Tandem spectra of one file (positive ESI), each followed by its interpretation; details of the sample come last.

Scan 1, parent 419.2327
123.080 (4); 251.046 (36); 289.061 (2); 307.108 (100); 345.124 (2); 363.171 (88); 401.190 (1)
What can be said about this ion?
C24H36O4P+; most likely C24H35O4P as [M+H]+. No structure assigned. Confidence 0.96. Eluted at 19.7 min.
Peaks:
  363.171 C20H28O4P+ loss of C4H8
  307.108 C16H20O4P+ loss of C8H16
  251.046 C12H12O4P+ loss of C12H24

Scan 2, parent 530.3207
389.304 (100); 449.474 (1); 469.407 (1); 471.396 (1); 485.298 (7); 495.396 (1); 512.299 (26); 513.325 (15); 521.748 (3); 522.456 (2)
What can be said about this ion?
[M+H]+ of LPE 22:4, C27H48NO7P (rule-based lipid annotation). Eluted at 20.4 min.
Peaks:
  389.304 C25H41O3+ loss of C2H8NO4P

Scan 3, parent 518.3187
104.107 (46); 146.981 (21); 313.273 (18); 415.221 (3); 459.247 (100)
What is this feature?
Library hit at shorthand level: LPC 16:0 | C24H50NO7P | [M+Na]+. Branching and the place of the chain on the backbone are not determined. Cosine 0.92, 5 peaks. Eluted at 19.1 min.
Peaks:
  459.247 C21H41NaO7P+ loss of C3H9N
  415.221 C19H37NaO6P+ loss of C5H13NO
  313.273 C19H37O3+
  146.981 C2H5NaO4P+
  104.107 C5H14NO+

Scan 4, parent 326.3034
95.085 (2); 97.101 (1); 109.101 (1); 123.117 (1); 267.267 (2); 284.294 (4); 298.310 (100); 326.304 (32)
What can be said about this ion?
The ion is C20H40NO2+. Confidence 1.00. Eluted at 19.9 min.
Peaks:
  326.304 precursor
  298.310 C19H40NO+ loss of CO
  284.294 C18H38NO+ loss of C2H2O

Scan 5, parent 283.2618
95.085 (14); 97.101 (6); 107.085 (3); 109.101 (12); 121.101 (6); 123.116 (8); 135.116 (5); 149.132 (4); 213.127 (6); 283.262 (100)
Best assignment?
C18H35O2+; most likely C18H34O2 as [M+H]+. No structure assigned. Confidence 0.92. Eluted at 19.7 min.
Peaks:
  283.262 precursor
  149.132 C11H17+ loss of C7H18O2
  135.116 C10H15+ loss of C8H20O2
  123.116 C9H15+ loss of C9H20O2
  121.101 C9H13+ loss of C9H22O2
  109.101 C8H13+ loss of C10H22O2
  107.085 C8H11+ loss of C10H24O2
  97.101 C7H13+ loss of C11H22O2
  95.085 C7H11+ loss of C11H24O2

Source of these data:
Sample origin: Homo sapiens
MS platform: LTQ Orbitrap Velos
This injection: method: lipidomics, positive mode, HSS T3 column, LTQ Orbitrap Velos; material: primary human microvascular endothelial cells; extract: MPLEx chloroform phase (lipids); treatment: icMERS-CoV infection; time: 24 h
Dataset: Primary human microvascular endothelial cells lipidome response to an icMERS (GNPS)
Keywords: omics, lipidomics, MERS-CoV
Accession: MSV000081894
